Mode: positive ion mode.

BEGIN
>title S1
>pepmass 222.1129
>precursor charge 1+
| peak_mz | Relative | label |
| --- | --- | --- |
| 58.066 | 62 | C3H8N+ |
| 91.054 | 18 | C7H7+ |
| 119.049 | 58 | C8H7O+ |
| 121.065 | 13 | C8H9O+ |
| 135.044 | 16 | C8H7O2+ |
| 141.959 | 16 |  |
| 155.975 | 13 |  |
| 165.055 | 13 | C9H9O3+ |
| 178.123 | 52 | C11H16NO+ |
| 222.113 | 100 | precursor |
END
Composition C12H16NO3+; not identified further. Observed at 0.1 min.

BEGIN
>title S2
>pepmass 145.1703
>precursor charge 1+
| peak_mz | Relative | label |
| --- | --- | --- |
| 58.066 | 4 | C3H8N+ |
| 72.081 | 7 | C4H10N+ |
| 84.960 | 11 |  |
| 100.112 | 100 | C6H14N+ |
| 101.116 | 10 |  |
| 103.956 | 6 |  |
| 121.966 | 28 |  |
| 122.020 | 4 |  |
| 123.965 | 9 |  |
| 128.020 | 4 |  |
END
Likely formula C8H20N2 ([M+H]+, ion C8H21N2+). Class: Organonitrogen compounds. Observed at 0.1 min.
Chance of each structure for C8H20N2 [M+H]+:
N,N'-diethylbutane-1,4-diamine, CCNCCCCNCC, p=0.32
other, p=0.68

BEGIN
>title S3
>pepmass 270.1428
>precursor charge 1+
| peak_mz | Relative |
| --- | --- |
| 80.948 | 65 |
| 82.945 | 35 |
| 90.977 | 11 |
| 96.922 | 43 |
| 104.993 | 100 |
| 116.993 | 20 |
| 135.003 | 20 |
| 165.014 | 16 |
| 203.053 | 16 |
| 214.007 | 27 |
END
Not annotated. Observed at 0.2 min.

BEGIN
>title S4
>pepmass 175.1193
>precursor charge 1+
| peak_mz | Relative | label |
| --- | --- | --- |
| 60.056 | 69 |  |
| 70.066 | 100 | C4H8N+ |
| 112.087 | 8 | C5H10N3+ |
| 113.071 | 17 | C5H9N2O+ |
| 115.087 | 8 | C5H11N2O+ |
| 116.071 | 63 | C5H10NO2+ from *CCCC(N)C(=O)O |
| 130.098 | 24 | C5H12N3O+ |
| 158.093 | 20 | C6H12N3O2+ |
| 159.077 | 28 |  |
| 175.119 | 74 | precursor |
END
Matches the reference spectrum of Arginine. Formula C6H14N4O2, ion [M+H]+, structure N=C(N)NCCCC(N)C(=O)O. A positional isomer or stereoisomer could give the same spectrum. Observed at 0.3 min.

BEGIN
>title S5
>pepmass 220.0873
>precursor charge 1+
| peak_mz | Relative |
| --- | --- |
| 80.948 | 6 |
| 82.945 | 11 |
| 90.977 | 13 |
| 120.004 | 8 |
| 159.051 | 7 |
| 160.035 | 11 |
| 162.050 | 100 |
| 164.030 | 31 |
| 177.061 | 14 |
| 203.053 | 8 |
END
Unassigned. Observed at 0.3 min.

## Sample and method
Source: Homo sapiens
MS platform: Q Exactive
Sample: material: serum
Data set: U19 T1000 Serum Untargeted Metabolomics
Repository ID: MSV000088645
